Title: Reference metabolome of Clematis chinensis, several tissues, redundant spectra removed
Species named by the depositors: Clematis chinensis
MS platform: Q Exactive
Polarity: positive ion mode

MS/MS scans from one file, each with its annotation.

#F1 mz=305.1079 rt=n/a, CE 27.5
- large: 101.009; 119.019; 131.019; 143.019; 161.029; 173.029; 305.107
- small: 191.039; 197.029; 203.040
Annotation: Unassigned.

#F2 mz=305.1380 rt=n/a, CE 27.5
- large: 205.049 [C11H9O4+]
- small: 121.065 [C8H9O+]; 131.049; 149.060; 162.031 [C9H6O3+•]; 190.026 [C10H6O4+•]; 206.053; 219.065 [C12H11O4+ (loss of C5H10O)]; 231.065; 287.127 [C17H19O4+ (loss of H2O)]
Annotation: Ion C17H21O5+, likely [M+H]+ of C17H20O5; structure open. Confidence 0.88.

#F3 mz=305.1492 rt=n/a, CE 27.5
- large: 136.076 [C8H10NO+]; 164.070 [C9H10NO2+]
- small: 91.055 [C7H7+]; 93.070; 122.060; 124.076 [C7H10NO+]; 152.070 [C8H10NO2+]; 170.081 [C8H12NO3+]; 182.081 [C9H12NO3+]; 287.139 [C16H19N2O3+ (loss of H2O)]
Annotation: The ion is C16H21N2O4+. Confidence 1.00.

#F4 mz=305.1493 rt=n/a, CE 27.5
- large: 136.076 [C8H10NO+]; 164.070 [C9H10NO2+]
- small: 70.066 [C4H8N+]; 91.055; 93.070; 122.060; 124.076 [C7H10NO+]; 152.070 [C8H10NO2+]; 170.081 [C8H12NO3+]; 182.081 [C9H12NO3+]
Annotation: The ion is C16H21N2O4+. Confidence 1.00.

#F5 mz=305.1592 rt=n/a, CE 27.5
- large: 71.050 [C4H7O+]; 85.029 [C4H5O2+]; 95.050 [C6H7O+]; 107.086 [C8H11+]; 123.044 [C7H7O2+]; 125.096 [C8H13O+]; 127.039 [C6H7O3+]; 139.039 [C7H7O3+]; 143.107 [C8H15O2+]; 167.107 [C10H15O2+]
Annotation: The ion is C14H25O7+. Confidence 0.98.

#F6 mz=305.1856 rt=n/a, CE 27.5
- large: 130.050 [C5H8NO3+]; 136.076 [C8H10NO+]; 164.070 [C9H10NO2+]; 176.143 [C12H18N+]; 305.185 [C17H25N2O3+ precursor]
- small: 84.045 [C4H6NO+]; 85.029 [C4H5O2+]; 102.055 [C4H8NO2+]; 118.065 [C8H8N+]; 152.070 [C8H10NO2+]
Annotation: Ion C17H25N2O3+, likely [M+H]+ of C17H24N2O3; structure open. Confidence 0.84.
Candidates for C17H24N2O3 [M+H]+, with the chance of each: NC(CCC(=O)Nc1ccc(C2CCCCC2)cc1)C(=O)O (in silico), p=13%; none of these, p=87%

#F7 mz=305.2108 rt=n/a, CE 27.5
- large: 59.050 [C3H7O+]; 91.055 [C7H7+]; 93.070 [C7H9+]; 105.070 [C8H9+]; 121.101 [C9H13+]; 149.096 [C10H13O+]; 150.104 [C10H14O+•]; 151.112 [C10H15O+]; 287.200 [C19H27O2+ (loss of H2O)]; 305.212 [C19H29O3+ precursor]
Annotation: The ion is C19H29O3+. Confidence 1.00.

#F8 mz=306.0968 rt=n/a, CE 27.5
- large: 99.008 [C4H3O3+]; 176.070 [C10H10NO2+]; 228.065 [C13H10NO3+ (loss of C2H6O3)]; 242.044 [C13H8NO4+ (loss of C2H8O2)]; 256.060 [C14H10NO4+ (loss of CH6O2)]
- small: 146.023; 162.055 [C9H8NO2+]; 185.047 [C11H7NO2+•]; 274.070 [C14H12NO5+ (loss of CH4O)]; 306.097 [C15H16NO6+ precursor]
Annotation: Ion C15H16NO6+, likely [M+H]+ of C15H15NO6; structure open. Confidence 0.80.

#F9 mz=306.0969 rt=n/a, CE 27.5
- large: 144.044 [C9H6NO+]; 306.097 [C15H16NO6+ precursor]
- small: 147.044 [C9H7O2+]; 155.049 [C11H7O+]; 173.060 [C11H9O2+]; 183.044 [C12H7O2+]; 201.055 [C12H9O3+]; 225.054 [C14H9O3+ (loss of CH7NO3)]; 243.065 [C14H11O4+ (loss of CH5NO2)]; 289.070 [C15H13O6+ (loss of NH3)]
Annotation: Tentative composition C15H16NO6+. Confidence 0.83.

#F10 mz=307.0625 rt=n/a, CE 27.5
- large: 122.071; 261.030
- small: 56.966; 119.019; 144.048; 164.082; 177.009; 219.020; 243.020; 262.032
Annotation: Unassigned.

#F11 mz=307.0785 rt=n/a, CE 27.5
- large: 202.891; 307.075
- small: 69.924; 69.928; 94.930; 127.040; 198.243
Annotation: Unknown.

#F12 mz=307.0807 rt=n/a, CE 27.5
- large: 127.039 [C6H7O3+]; 135.044 [C8H7O2+]; 139.039 [C7H7O3+]; 155.034 [C7H7O4+]; 163.039 [C9H7O3+]
- small: 85.029 [C4H5O2+]; 123.044 [C7H7O2+]; 181.048; 271.059; 289.071 [C15H13O6+ (loss of H2O)]
Annotation: The ion is C15H15O7+. Confidence 1.00.

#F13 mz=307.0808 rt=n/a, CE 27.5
- large: 127.039 [C6H7O3+]; 139.039 [C7H7O3+]; 155.034 [C7H7O4+]; 163.039 [C9H7O3+]
- small: 85.029 [C4H5O2+]; 123.044 [C7H7O2+]; 135.044 [C8H7O2+]; 151.039; 159.044 [C10H7O2+]; 271.061
Annotation: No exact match. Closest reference: epicatechin, Oc1cc(O)c2c(c1)OC(c1ccc(O)c(O)c1)C(O)C2 ([M+H]+ 291.0863), shifted by +15.9949 (+O). Formula C15H14O7, [M+H]+. Reads as an extra oxygen (hydroxylated or oxidized form). The formula is firmer than the structure.

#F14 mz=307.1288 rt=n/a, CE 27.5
- large: 307.129 [C15H19N2O5+ precursor]
- small: 145.048; 147.044 [C9H7O2+]; 178.086 [C10H12NO2+]; 202.086 [C12H12NO2+]; 219.112 [C12H15N2O2+ (loss of C3H4O3)]; 229.097 [C13H13N2O2+ (loss of C2H6O3)]; 247.108 [C13H15N2O3+ (loss of C2H4O2)]; 265.118 [C13H17N2O4+ (loss of C2H2O)]; 289.118 [C15H17N2O4+ (loss of H2O)]
Annotation: The ion is C15H19N2O5+. Confidence 0.98.

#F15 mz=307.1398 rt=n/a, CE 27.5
- large: 119.049 [C8H7O+]; 147.044 [C9H7O2+]; 161.103 [C5H13N4O2+]; 307.139 [C14H19N4O4+ precursor]
- small: 60.056; 91.055 [C7H7+]; 102.055 [C4H8NO2+]; 144.077 [C5H10N3O2+]; 248.091; 290.113 [C14H16N3O4+ (loss of NH3)]
Annotation: Ion C14H19N4O4+, likely [M+H]+ of C14H18N4O4; structure open. Confidence 0.97.

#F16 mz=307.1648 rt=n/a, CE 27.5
- large: 136.076 [C8H10NO+]; 138.091 [C8H12NO+]; 164.070 [C9H10NO2+]
- small: 81.071 [C6H9+]; 93.070 [C7H9+]; 95.086 [C7H11+]; 124.076 [C7H10NO+]; 152.070 [C8H10NO2+]; 163.039 [C9H7O3+]; 182.081 [C9H12NO3+]
Annotation: Tentative composition C16H23N2O4+. Confidence 0.72.

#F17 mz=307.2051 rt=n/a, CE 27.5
- large: 95.050 [C6H7O+]; 105.070 [C8H9+]; 119.086 [C9H11+]; 133.101 [C10H13+]; 143.085 [C11H11+]; 145.101 [C11H13+]; 159.117 [C12H15+]; 221.132 [C17H17+ (loss of C5H10O)]; 263.178; 307.206 [C22H27O+ precursor]
Annotation: Tentative composition C22H27O+. Confidence 0.81.

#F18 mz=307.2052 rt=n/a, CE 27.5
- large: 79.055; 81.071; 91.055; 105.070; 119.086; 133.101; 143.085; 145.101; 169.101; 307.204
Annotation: Not annotated.

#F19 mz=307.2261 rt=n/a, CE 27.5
- large: 67.055 [C5H7+]; 79.055 [C6H7+]; 81.070 [C6H9+]; 93.070 [C7H9+]; 95.050 [C6H7O+]; 95.086 [C7H11+]; 105.070 [C8H9+]; 119.086 [C9H11+]; 275.200 [C18H27O2+ (loss of CH4O)]; 307.226 [C19H31O3+ precursor]
Annotation: The ion is C19H31O3+. Confidence 1.00.
Candidates for C19H30O3 [M+H]+, with the chance of each: CCC=CCC1C(=O)C=CC1CCCCCCCC(=O)OC, p=10%; none of these, p=90%

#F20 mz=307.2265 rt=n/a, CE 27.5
- large: 81.071 [C6H9+]; 109.065 [C7H9O+]; 251.164 [C15H23O3+ (loss of C4H8)]; 307.226 [C19H31O3+ precursor]
- small: 55.055 [C4H7+]; 67.055 [C5H7+]; 69.071 [C5H9+]; 93.070 [C7H9+]; 95.086 [C7H11+]; 289.216 [C19H29O2+ (loss of H2O)]
Annotation: The ion is C19H31O3+. Confidence 1.00.

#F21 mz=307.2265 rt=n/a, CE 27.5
- large: 55.055 [C4H7+]; 67.055 [C5H7+]; 79.055 [C6H7+]; 81.034 [C5H5O+]; 81.070 [C6H9+]; 95.050 [C6H7O+]; 95.086 [C7H11+]; 105.070 [C8H9+]; 275.200 [C18H27O2+ (loss of CH4O)]; 307.226 [C19H31O3+ precursor]
Annotation: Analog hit: FA 18:3;O2 | [M+H-H2O]+ | delta +14.0157 | +CH2. That gives C19H31O3+. Likely change: one more CH2 (methylated form or homolog). The scaffold is a hypothesis.

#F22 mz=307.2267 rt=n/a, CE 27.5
- large: 55.019 [C3H3O+]; 55.055 [C4H7+]; 67.055 [C5H7+]; 79.055 [C6H7+]; 81.070 [C6H9+]; 93.070 [C7H9+]; 95.086 [C7H11+]; 125.096 [C8H13O+]; 219.174; 275.200 [C18H27O2+ (loss of CH4O)]
Annotation: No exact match. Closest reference: FA 18:3;O2 ([M+H-H2O]+ 293.2111), shifted by +14.0157 (+CH2). That gives C19H31O3+. Most simply one more CH2 (methylated form or homolog), position undetermined. The formula is firmer than the structure.

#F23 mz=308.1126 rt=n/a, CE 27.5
- large: 146.060 [C9H8NO+]; 160.076 [C10H10NO+]; 188.070 [C11H10NO2+]
- small: 85.029 [C4H5O2+]; 97.029 [C5H5O2+]; 130.065 [C9H8N+]; 132.081 [C9H10N+]; 142.065 [C10H8N+]; 158.060 [C10H8NO+]; 212.070 [C13H10NO2+ (loss of C2H8O4)]
Annotation: Ion C15H18NO6+, likely [M+H]+ of C15H17NO6; structure open. Confidence 0.93.
Candidates for C15H17NO6 [M+H]+, with the chance of each: 1-(1-b-Glucopyranosyl)-1H-indole-3-carbaldehyde, O=Cc1cn(C2OC(CO)C(O)C(O)C2O)c2ccccc12, p=32%; OCC1OC2(OCc3cc4cc[nH]c4cc32)C(O)C(O)C1O, p=9%; beta-glucosyl-8-hydroxyquinoline, OCC1OC(Oc2cccc3cccnc23)C(O)C(O)C1O, p=7%; OCC1OC(c2cc(-c3ccccc3)on2)C(O)C(O)C1O, p=6%; O=C1C=C(NC2C(O)OC(CO)C(O)C2O)c2ccccc21, p=4%; none of these, p=42%

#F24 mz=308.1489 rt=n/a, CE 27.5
- large: 209.044 [C10H9O5+ (loss of C6H13N)]
- small: 81.070 [C6H9+]; 91.058; 95.086 [C7H11+]; 149.023 [C8H5O3+]; 153.055 [C8H9O3+]; 163.039 [C9H7O3+]; 194.022; 284.015; 302.024
Annotation: Tentative composition C16H22NO5+. Confidence 0.80.

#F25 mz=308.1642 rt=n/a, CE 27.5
- large: 236.070 [C15H10NO2+ (loss of C5H12)]; 308.164 [C20H22NO2+ precursor]
- small: 198.055 [C12H8NO2+]; 224.070 [C14H10NO2+ (loss of C6H12)]; 237.077; 238.086 [C15H12NO2+ (loss of C5H10)]; 239.093 [C15H13NO2+•]; 250.086 [C16H12NO2+ (loss of C4H10)]; 264.102 [C17H14NO2+ (loss of C3H8)]; 278.118 [C18H16NO2+ (loss of C2H6)]
Annotation: Level 4: C20H21NO2 | [M+H]+.

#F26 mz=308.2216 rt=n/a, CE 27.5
- large: 55.055 [C4H7+]; 67.055 [C5H7+]; 69.071 [C5H9+]; 79.055 [C6H7+]; 81.070 [C6H9+]; 91.055 [C7H7+]; 93.070 [C7H9+]; 97.102 [C7H13+]; 125.096 [C8H13O+]; 148.112 [C10H14N+]
Annotation: The ion is C18H30NO3+. Confidence 1.00.

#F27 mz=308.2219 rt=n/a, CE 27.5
- large: 137.060 [C8H9O2+]
- small: 81.070 [C6H9+]; 94.042; 122.036; 138.063; 291.231
Annotation: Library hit: Dihydrocapsaicin; C18H29NO3; [M+H]+; COc1cc(CNC(=O)CCCCCCC(C)C)ccc1O. The spectrum does not separate it from n-vanillyldecanamide (CCCCCCCCCC(=O)NCc1ccc(O)c(OC)c1).

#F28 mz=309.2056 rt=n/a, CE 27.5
- large: 57.034 [C3H5O+]; 67.055 [C5H7+]; 81.070 [C6H9+]; 85.065 [C5H9O+]; 91.055 [C7H7+]; 95.050 [C6H7O+]; 109.065 [C7H9O+]; 113.060 [C6H9O2+]; 135.080 [C9H11O+]; 291.195 [C18H27O3+ (loss of H2O)]
Annotation: The ion is C18H29O4+. Confidence 0.97.
Candidates for C18H28O4 [M+H]+, with the chance of each: 9-L1-PhytoP (LMFA02030005), CCC1=C(C=CC(O)CCCCCCCC(=O)O)CCC1=O, p=11%; none of these, p=89%

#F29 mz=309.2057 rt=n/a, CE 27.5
- large: 81.070 [C6H9+]; 91.055 [C7H7+]; 105.070 [C8H9+]; 131.085 [C10H11+]; 133.101 [C10H13+]; 149.096 [C10H13O+]; 161.096 [C11H13O+]; 163.039 [C9H7O3+]; 243.174 [C17H23O+ (loss of CH6O3)]; 247.169 [C16H23O2+ (loss of C2H6O2)]
Annotation: The ion is C18H29O4+. Confidence 1.00.

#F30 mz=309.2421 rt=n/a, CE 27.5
- large: 67.055 [C5H7+]; 71.086 [C5H11+]; 79.055 [C6H7+]; 81.070 [C6H9+]; 93.070 [C7H9+]; 99.081 [C6H11O+]; 121.101 [C9H13+]; 135.117 [C10H15+]; 179.143 [C12H19O+]; 277.216 [C18H29O2+ (loss of CH4O)]
Annotation: The ion is C19H33O3+. Likely class: Fatty Acyls. Confidence 1.00.
